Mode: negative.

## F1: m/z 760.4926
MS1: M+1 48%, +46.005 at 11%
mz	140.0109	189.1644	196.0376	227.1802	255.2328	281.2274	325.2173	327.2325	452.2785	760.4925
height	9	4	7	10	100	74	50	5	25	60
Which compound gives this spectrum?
Ion formula C43H71NO8P-; adduct and structure open. Confidence 0.98. RT = 7.9 min Collision energy 25.
Annotated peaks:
140.0109 C2H7NO4P-
189.1644 C14H21-
196.0376 C5H11NO5P-
227.1802 C17H23-
255.2328 C16H31O2-
281.2274 C21H29-
325.2173 C22H29O2-
327.2325 C22H31O2-
452.2785 C21H43NO7P-
760.4925 C43H71NO8P- (precursor)

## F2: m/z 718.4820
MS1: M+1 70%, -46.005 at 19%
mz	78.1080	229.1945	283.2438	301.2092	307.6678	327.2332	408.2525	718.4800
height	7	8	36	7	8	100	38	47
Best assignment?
Ion formula C41H69NO7P-; adduct and structure open. Confidence 1.00. RT = 8.0 min Collision energy 25.
Annotated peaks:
283.2438 C21H31-
327.2332 C22H31O2-
408.2525 C19H39NO6P-
718.4800 C41H69NO7P- (precursor)

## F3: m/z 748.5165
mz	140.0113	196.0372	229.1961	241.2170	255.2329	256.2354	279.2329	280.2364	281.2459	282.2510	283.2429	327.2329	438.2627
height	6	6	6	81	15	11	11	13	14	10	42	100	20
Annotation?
Ion C39H75NO10P-; neutral C39H76NO10P, RDBE 3; structure open. RT = 8.0 min Collision energy 25.
Annotated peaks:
140.0113 C2H7NO4P-
196.0372 C5H11NO5P-
229.1961 C17H25-
241.2170 C15H29O2-
255.2329 C16H31O2-
279.2329 C18H31O2-
283.2429 C21H31-
327.2329 C22H31O2-
438.2627 C20H41NO7P-

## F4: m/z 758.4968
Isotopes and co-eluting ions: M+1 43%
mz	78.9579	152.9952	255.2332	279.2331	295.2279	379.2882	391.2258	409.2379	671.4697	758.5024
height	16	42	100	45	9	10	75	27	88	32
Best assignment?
Likely formula C40H74NO10P ([M-H]-, ion C40H73NO10P-). Confidence 1.00. RT = 8.0 min Collision energy 25.
Annotated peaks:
152.9952 C3H6O5P-
255.2332 C16H31O2-
279.2331 C18H31O2-
295.2279 C18H31O3-
379.2882 C26H37NO-•
391.2258 C19H36O6P-
409.2379 C26H33O4-
758.5024 C40H73NO10P- (precursor)

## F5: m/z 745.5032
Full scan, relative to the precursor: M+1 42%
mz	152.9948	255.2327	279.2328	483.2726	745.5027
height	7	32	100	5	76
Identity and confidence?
[M-H]- of PG 16:0_18:2, C40H75O10P (rule-based lipid annotation). Double-bond positions are not determined. RT = 8.0 min Collision energy 25.
Annotated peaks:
152.9948 C3H6O5P-
255.2327 C16H31O2-
279.2328 C18H31O2-
483.2726 C22H44O9P-
745.5027 C40H74O10P- (precursor)

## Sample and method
Species: Mus musculus
Acquired on: Thermo Q Exactive Plus Orbitrap
Study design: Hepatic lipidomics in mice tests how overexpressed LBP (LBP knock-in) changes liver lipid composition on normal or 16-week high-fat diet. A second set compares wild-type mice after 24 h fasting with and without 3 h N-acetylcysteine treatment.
Genotype: wild type
Method: negative mode, reversed phase C18
Treatment: 24 h fasting, no NAC
Material: liver
Sample: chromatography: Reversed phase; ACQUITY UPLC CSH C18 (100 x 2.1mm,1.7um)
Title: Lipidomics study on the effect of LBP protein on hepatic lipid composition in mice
